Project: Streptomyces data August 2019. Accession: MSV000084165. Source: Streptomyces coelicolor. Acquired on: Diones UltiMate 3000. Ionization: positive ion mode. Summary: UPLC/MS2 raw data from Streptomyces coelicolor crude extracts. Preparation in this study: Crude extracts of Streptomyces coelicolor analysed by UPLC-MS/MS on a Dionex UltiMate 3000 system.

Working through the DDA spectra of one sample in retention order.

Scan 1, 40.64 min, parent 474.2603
strong (>30%): 109.076 [C6H9N2+] 135.055 [C7H7N2O+] 163.050 [C8H7N2O2+] 177.065 [C9H9N2O2+] 320.184 [C18H26NO4+] 260.164 [C16H22NO2+] 234.185 [C15H24NO+] 474.259 [precursor]
medium (5-30%): 438.239 [C25H32N3O4+ (loss of 2 H2O)] 424.223 [C24H30N3O4+ (loss of CH6O2)]
What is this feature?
C25H36N3O6+; most likely C25H35N3O6 as [M+H]+. No structure assigned.

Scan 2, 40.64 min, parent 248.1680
strong (>30%): 184.169 [C11H22NO+ (loss of CH4OS)]
medium (5-30%): 108.048 [C3H10NOS+] 123.117 [C9H15+] 90.038 [C3H8NS+]
What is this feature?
C12H26NO2S+; most likely C12H25NO2S as [M+H]+. No structure assigned.

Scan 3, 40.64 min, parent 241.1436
strong (>30%): 241.143 [precursor] 125.096 [C8H13O+] 143.034 [C6H7O4+ (loss of C7H14)]
medium (5-30%): 97.102 [C7H13+] 107.086 [C8H11+] 55.055 [C4H7+] 83.086 [C6H11+] 153.054 [C8H9O3+ (loss of C5H12O)] 171.065 [C8H11O4+ (loss of C5H10)] 99.044 [C5H7O2+]
Identity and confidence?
The ion is C13H21O4+.

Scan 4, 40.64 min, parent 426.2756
strong (>30%): 408.264 [C25H34N3O2+ (loss of H2O)] 175.086 [C10H11N2O+] 380.269 [C24H34N3O+ (loss of CH2O2)]
medium (5-30%): 409.248 [C25H33N2O3+ (loss of NH3)] 376.238 [C24H30N3O+ (loss of CH6O2)] 177.065 [C9H9N2O2+] 228.113 [C13H14N3O+] 381.253 [C24H33N2O2+ (loss of CH3NO)] 248.200 [C16H26NO+] 234.184 [C15H24NO+]
Identity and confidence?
C25H36N3O3+; most likely C25H35N3O3 as [M+H]+. No structure assigned.

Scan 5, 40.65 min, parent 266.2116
strong (>30%): 266.211 [precursor] 248.200 [C16H26NO+ (loss of H2O)]
medium (5-30%): 164.107 [C10H14NO+] 205.195 [C15H25+ (loss of CH3NO2)] 203.179 [C15H23+ (loss of CH5NO2)] 192.137 [C12H18NO+ (loss of C4H10O)] 220.205 [C15H26N+ (loss of CH2O2)] 135.116 [C10H15+] 110.060 [C6H8NO+] 81.070 [C6H9+]
Which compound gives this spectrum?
C16H28NO2+; most likely C16H27NO2 as [M+H]+. No structure assigned.

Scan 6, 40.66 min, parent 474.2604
strong (>30%): 109.076 [C6H9N2+] 135.055 [C7H7N2O+] 163.050 [C8H7N2O2+] 177.066 [C9H9N2O2+] 320.185 [C18H26NO4+] 474.259 [precursor] 260.164 [C16H22NO2+] 438.238 [C25H32N3O4+ (loss of 2 H2O)] 234.185 [C15H24NO+]
medium (5-30%): 424.224 [C24H30N3O4+ (loss of CH6O2)]
Best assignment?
C25H36N3O6+; most likely C25H35N3O6 as [M+H]+. No structure assigned.

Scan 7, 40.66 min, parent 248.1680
strong (>30%): 184.169 [C11H22NO+ (loss of CH4OS)]
medium (5-30%): 108.048 [C3H10NOS+] 90.038 [C3H8NS+] 123.117 [C9H15+]
weak (<5%): 81.070
Best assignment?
C12H26NO2S+; most likely C12H25NO2S as [M+H]+. No structure assigned. Likely class: Fatty Acyls.

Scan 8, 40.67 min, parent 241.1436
strong (>30%): 241.142 [precursor] 143.033 [C6H7O4+ (loss of C7H14)] 125.096 [C8H13O+] 97.102 [C7H13+]
medium (5-30%): 107.086 [C8H11+] 55.055 [C4H7+] 223.131 [C13H19O3+ (loss of H2O)] 83.086 [C6H11+] 153.054 [C8H9O3+ (loss of C5H12O)] 117.055 [C5H9O3+]
Which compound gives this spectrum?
The ion is C13H21O4+.

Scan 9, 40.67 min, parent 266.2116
strong (>30%): 266.210 [precursor] 248.200 [C16H26NO+ (loss of H2O)]
medium (5-30%): 164.107 [C10H14NO+] 203.179 [C15H23+ (loss of CH5NO2)] 205.195 [C15H25+ (loss of CH3NO2)] 110.060 [C6H8NO+] 109.101 [C8H13+] 135.117 [C10H15+] 101.121 248.163
Best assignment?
C16H28NO2+; most likely C16H27NO2 as [M+H]+. No structure assigned.

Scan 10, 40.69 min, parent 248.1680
strong (>30%): 184.169 [C11H22NO+ (loss of CH4OS)]
medium (5-30%): 108.048 [C3H10NOS+] 90.038 [C3H8NS+] 123.117 [C9H15+]
Best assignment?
C12H26NO2S+; most likely C12H25NO2S as [M+H]+. No structure assigned.

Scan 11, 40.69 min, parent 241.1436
strong (>30%): 241.143 [precursor] 125.096 [C8H13O+] 107.086 [C8H11+] 143.034 [C6H7O4+ (loss of C7H14)]
medium (5-30%): 97.102 [C7H13+] 223.132 [C13H19O3+ (loss of H2O)] 55.055 [C4H7+] 169.076 99.044 [C5H7O2+] 81.071 [C6H9+]
Which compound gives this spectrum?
The ion is C13H21O4+.

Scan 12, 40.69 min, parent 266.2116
strong (>30%): 266.211 [precursor] 248.200 [C16H26NO+ (loss of H2O)]
medium (5-30%): 205.195 [C15H25+ (loss of CH3NO2)] 164.107 [C10H14NO+] 203.179 [C15H23+ (loss of CH5NO2)] 122.060 [C7H8NO+] 82.990 182.976 212.970 147.116 [C11H15+]
What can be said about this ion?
C16H28NO2+; most likely C16H27NO2 as [M+H]+. No structure assigned.

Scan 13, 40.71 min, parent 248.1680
strong (>30%): 184.169 [C11H22NO+ (loss of CH4OS)]
medium (5-30%): 108.048 [C3H10NOS+] 123.117 [C9H15+] 90.038 [C3H8NS+]
Identity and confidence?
C12H26NO2S+; most likely C12H25NO2S as [M+H]+. No structure assigned.

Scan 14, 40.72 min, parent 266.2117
strong (>30%): 266.211 [precursor] 248.200 [C16H26NO+ (loss of H2O)]
medium (5-30%): 164.107 [C10H14NO+] 205.196 [C15H25+ (loss of CH3NO2)] 203.179 [C15H23+ (loss of CH5NO2)] 135.117 [C10H15+] 147.117 [C11H15+] 110.060 [C6H8NO+] 81.070 [C6H9+] 141.149
What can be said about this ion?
C16H28NO2+; most likely C16H27NO2 as [M+H]+. No structure assigned.

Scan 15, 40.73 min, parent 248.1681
strong (>30%): 184.169 [C11H22NO+ (loss of CH4OS)]
medium (5-30%): 108.048 [C3H10NOS+] 90.038 [C3H8NS+]
weak (<5%): 123.117 [C9H15+] 81.070
What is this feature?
C12H26NO2S+; most likely C12H25NO2S as [M+H]+. No structure assigned. Likely class: Fatty Acyls.

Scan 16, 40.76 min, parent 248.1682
strong (>30%): 184.169 [C11H22NO+ (loss of CH4OS)]
medium (5-30%): 108.048 [C3H10NOS+] 123.117 [C9H15+] 90.038 [C3H8NS+]
What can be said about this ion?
C12H26NO2S+; most likely C12H25NO2S as [M+H]+. No structure assigned.

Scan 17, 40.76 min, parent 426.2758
strong (>30%): 408.265 [C25H34N3O2+ (loss of H2O)] 380.269 [C24H34N3O+ (loss of CH2O2)] 175.086 [C10H11N2O+] 409.248 [C25H33N2O3+ (loss of NH3)]
medium (5-30%): 376.239 [C24H30N3O+ (loss of CH6O2)] 177.065 [C9H9N2O2+] 381.254 [C24H33N2O2+ (loss of CH3NO)] 248.201 [C16H26NO+] 228.113 [C13H14N3O+] 408.217
Which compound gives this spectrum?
C25H36N3O3+; most likely C25H35N3O3 as [M+H]+. No structure assigned.

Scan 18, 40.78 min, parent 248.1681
strong (>30%): 184.169 [C11H22NO+ (loss of CH4OS)]
medium (5-30%): 108.048 [C3H10NOS+] 90.038 [C3H8NS+] 123.117 [C9H15+]
Best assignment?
C12H26NO2S+; most likely C12H25NO2S as [M+H]+. No structure assigned.

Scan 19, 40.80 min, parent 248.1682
strong (>30%): 184.169 [C11H22NO+ (loss of CH4OS)]
medium (5-30%): 108.048 [C3H10NOS+] 90.038 [C3H8NS+] 123.117 [C9H15+]
What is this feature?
C12H26NO2S+; most likely C12H25NO2S as [M+H]+. No structure assigned.

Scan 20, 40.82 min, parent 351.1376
strong (>30%): 120.081 [C8H10N+] 69.034 [C4H5O+] 188.106 [C12H14NO+]
medium (5-30%): 152.052 [C8H10NS+] 237.105 [C12H17N2OS+] 146.096 [C10H12N+] 178.068 [C10H12NS+] 309.125 [C15H21N2O3S+ (loss of C2H2O)] 265.100 [C13H17N2O2S+ (loss of C4H6O2)]
weak (<5%): 283.985
Annotation?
C17H23N2O4S+; most likely C17H22N2O4S as [M+H]+. No structure assigned.

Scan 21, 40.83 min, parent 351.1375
strong (>30%): 69.034 [C4H5O+] 120.081 [C8H10N+] 188.107 [C12H14NO+]
medium (5-30%): 152.052 [C8H10NS+] 146.096 [C10H12N+] 237.105 [C12H17N2OS+] 178.069 [C10H12NS+] 309.125 [C15H21N2O3S+ (loss of C2H2O)] 265.100 [C13H17N2O2S+ (loss of C4H6O2)] 263.122 [C14H19N2OS+ (loss of C3H4O3)]
What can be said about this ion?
C17H23N2O4S+; most likely C17H22N2O4S as [M+H]+. No structure assigned.

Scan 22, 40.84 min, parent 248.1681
strong (>30%): 184.169 [C11H22NO+ (loss of CH4OS)]
medium (5-30%): 108.048 [C3H10NOS+] 123.117 [C9H15+] 90.038 [C3H8NS+] 124.872
weak (<5%): 81.070
Which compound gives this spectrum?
C12H26NO2S+; most likely C12H25NO2S as [M+H]+. No structure assigned.

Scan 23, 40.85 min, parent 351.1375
strong (>30%): 69.034 [C4H5O+] 120.081 [C8H10N+] 188.107 [C12H14NO+]
medium (5-30%): 152.052 [C8H10NS+] 237.105 [C12H17N2OS+] 178.068 [C10H12NS+] 146.096 [C10H12N+] 265.100 [C13H17N2O2S+ (loss of C4H6O2)] 309.126 [C15H21N2O3S+ (loss of C2H2O)]
weak (<5%): 222.095 [C12H16NOS+]
What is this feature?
C17H23N2O4S+; most likely C17H22N2O4S as [M+H]+. No structure assigned.

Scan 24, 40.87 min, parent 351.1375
strong (>30%): 69.034 [C4H5O+] 120.081 [C8H10N+] 188.106 [C12H14NO+]
medium (5-30%): 152.053 [C8H10NS+] 237.105 [C12H17N2OS+] 146.096 [C10H12N+] 309.126 [C15H21N2O3S+ (loss of C2H2O)] 178.068 [C10H12NS+]
weak (<5%): 265.100 [C13H17N2O2S+ (loss of C4H6O2)] 305.132
Identity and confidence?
C17H23N2O4S+; most likely C17H22N2O4S as [M+H]+. No structure assigned.

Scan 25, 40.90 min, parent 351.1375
strong (>30%): 120.081 [C8H10N+] 69.034 [C4H5O+] 188.107 [C12H14NO+]
medium (5-30%): 152.053 [C8H10NS+] 237.105 [C12H17N2OS+] 146.096 [C10H12N+] 265.100 [C13H17N2O2S+ (loss of C4H6O2)]
weak (<5%): 178.068 [C10H12NS+] 309.125 [C15H21N2O3S+ (loss of C2H2O)] 263.120
What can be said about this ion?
C17H23N2O4S+; most likely C17H22N2O4S as [M+H]+. No structure assigned.

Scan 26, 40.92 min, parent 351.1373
strong (>30%): 69.034 [C4H5O+] 120.081 [C8H10N+] 188.106 [C12H14NO+]
medium (5-30%): 152.053 [C8H10NS+] 237.106 [C12H17N2OS+] 146.097 [C10H12N+] 309.128 [C15H21N2O3S+ (loss of C2H2O)] 178.069 [C10H12NS+] 263.121 [C14H19N2OS+ (loss of C3H4O3)]
weak (<5%): 265.101 [C13H17N2O2S+ (loss of C4H6O2)]
Which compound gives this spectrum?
C17H23N2O4S+; most likely C17H22N2O4S as [M+H]+. No structure assigned. Likely class: Carboxylic acids and derivatives.

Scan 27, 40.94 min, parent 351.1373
strong (>30%): 69.034 [C4H5O+] 120.081 [C8H10N+] 188.106 [C12H14NO+]
medium (5-30%): 152.053 [C8H10NS+] 237.105 [C12H17N2OS+] 146.096 [C10H12N+] 309.126 [C15H21N2O3S+ (loss of C2H2O)] 265.101 [C13H17N2O2S+ (loss of C4H6O2)]
weak (<5%): 263.121 [C14H19N2OS+ (loss of C3H4O3)] 178.067 [C10H12NS+]
Best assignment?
C17H23N2O4S+; most likely C17H22N2O4S as [M+H]+. No structure assigned.

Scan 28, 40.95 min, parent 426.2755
strong (>30%): 175.086 [C10H11N2O+] 408.266 [C25H34N3O2+ (loss of H2O)]
medium (5-30%): 380.268 [C24H34N3O+ (loss of CH2O2)] 409.250 [C25H33N2O3+ (loss of NH3)] 177.066 [C9H9N2O2+] 381.252 [C24H33N2O2+ (loss of CH3NO)] 248.200 [C16H26NO+] 426.278 [precursor] 349.249 161.071 [C9H9N2O+]
What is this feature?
The ion is C25H36N3O3+.

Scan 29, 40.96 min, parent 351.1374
strong (>30%): 69.034 [C4H5O+] 120.081 [C8H10N+] 188.107 [C12H14NO+]
medium (5-30%): 152.053 [C8H10NS+] 237.105 [C12H17N2OS+] 146.097 [C10H12N+] 265.101 [C13H17N2O2S+ (loss of C4H6O2)] 351.137 [precursor]
weak (<5%): 249.994 309.127
What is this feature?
C17H23N2O4S+; most likely C17H22N2O4S as [M+H]+. No structure assigned. Likely class: Carboxylic acids and derivatives.

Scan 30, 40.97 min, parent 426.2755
strong (>30%): 175.086 [C10H11N2O+]
medium (5-30%): 408.267 [C25H34N3O2+ (loss of H2O)] 380.269 [C24H34N3O+ (loss of CH2O2)] 409.247 [C25H33N2O3+ (loss of NH3)] 426.274 [precursor] 177.065 [C9H9N2O2+] 381.251 [C24H33N2O2+ (loss of CH3NO)] 203.081 [C11H11N2O2+] 161.071 [C9H9N2O+]
weak (<5%): 234.185 [C15H24NO+]
Which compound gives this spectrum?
The ion is C25H36N3O3+.

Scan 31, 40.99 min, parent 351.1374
strong (>30%): 69.034 [C4H5O+] 120.081 [C8H10N+] 188.106 [C12H14NO+]
medium (5-30%): 237.105 [C12H17N2OS+] 152.053 [C8H10NS+] 309.127 [C15H21N2O3S+ (loss of C2H2O)] 86.060 [C4H8NO+] 305.128 146.096 [C10H12N+]
weak (<5%): 153.013
Which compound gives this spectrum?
C17H23N2O4S+; most likely C17H22N2O4S as [M+H]+. No structure assigned. Likely class: Carboxylic acids and derivatives.

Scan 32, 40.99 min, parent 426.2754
strong (>30%): 175.086 [C10H11N2O+]
medium (5-30%): 426.279 [precursor] 408.266 [C25H34N3O2+ (loss of H2O)] 409.247 [C25H33N2O3+ (loss of NH3)] 380.270 [C24H34N3O+ (loss of CH2O2)] 203.081 [C11H11N2O2+] 177.065 [C9H9N2O2+]
weak (<5%): 161.070 [C9H9N2O+] 381.254
Best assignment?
The ion is C25H36N3O3+.

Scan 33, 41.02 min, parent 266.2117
strong (>30%): 266.211 [precursor] 248.200 [C16H26NO+ (loss of H2O)]
medium (5-30%): 110.060 [C6H8NO+] 205.194 [C15H25+ (loss of CH3NO2)] 164.106 [C10H14NO+]
weak (<5%): 194.153 [C12H20NO+ (loss of C4H8O)] 238.217 [C15H28NO+ (loss of CO)] 211.920 220.206 [C15H26N+ (loss of CH2O2)] 192.138 [C12H18NO+ (loss of C4H10O)]
Best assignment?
C16H28NO2+; most likely C16H27NO2 as [M+H]+. No structure assigned.

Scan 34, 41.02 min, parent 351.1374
strong (>30%): 120.081 [C8H10N+] 69.034 [C4H5O+] 188.106 [C12H14NO+]
medium (5-30%): 152.053 [C8H10NS+] 237.105 [C12H17N2OS+] 178.069 [C10H12NS+] 146.096 [C10H12N+] 265.102 [C13H17N2O2S+ (loss of C4H6O2)] 91.883 294.761
Annotation?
C17H23N2O4S+; most likely C17H22N2O4S as [M+H]+. No structure assigned. Likely class: Carboxylic acids and derivatives.

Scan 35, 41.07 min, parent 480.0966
strong (>30%): 122.027 [C3H8NO2S+] 257.043 299.053
medium (5-30%): 229.049 [C13H9O4+] 164.037 [C5H10NO3S+] 271.059 130.050 [C5H8NO3+] 76.022 [C2H6NS+] 162.022 [C5H8NO3S+] 118.032 [C4H8NOS+]
What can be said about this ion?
C21H22NO10S+; most likely C21H21NO10S as [M+H]+. No structure assigned.

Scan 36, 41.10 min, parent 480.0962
strong (>30%): 122.027 [C3H8NO2S+] 257.044 [C14H9O5+]
medium (5-30%): 164.037 [C5H10NO3S+] 299.054 229.049 [C13H9O4+] 271.060 [C15H11O5+] 162.022 [C5H8NO3S+] 76.022 [C2H6NS+] 243.064 [C14H11O4+] 130.050 [C5H8NO3+]
Which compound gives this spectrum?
C21H22NO10S+; most likely C21H21NO10S as [M+H]+. No structure assigned.

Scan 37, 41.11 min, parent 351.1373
strong (>30%): 69.034 [C4H5O+] 120.081 [C8H10N+] 188.107 [C12H14NO+]
medium (5-30%): 152.053 [C8H10NS+] 237.105 [C12H17N2OS+] 178.068 [C10H12NS+] 146.096 [C10H12N+] 265.099 [C13H17N2O2S+ (loss of C4H6O2)]
weak (<5%): 86.060 [C4H8NO+] 101.052
Best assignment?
C17H23N2O4S+; most likely C17H22N2O4S as [M+H]+. No structure assigned.

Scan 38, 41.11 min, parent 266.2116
strong (>30%): 266.211 [precursor] 248.200 [C16H26NO+ (loss of H2O)]
medium (5-30%): 110.060 [C6H8NO+] 95.086 [C7H11+] 248.162 150.131 57.082
weak (<5%): 67.055 [C5H7+]
What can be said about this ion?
The ion is C16H28NO2+.
Possible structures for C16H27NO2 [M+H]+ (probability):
  CC1CC23C4CCCN2CCCC3C(CC4O)C1O (10%)
  CC1CC2C(O)C(O)C3CCCN4CCCC2C34C1 (8%)
  CC1CC(O)C23CCCN4CCCC42CCC3C1O (7%)
  something else (75%)
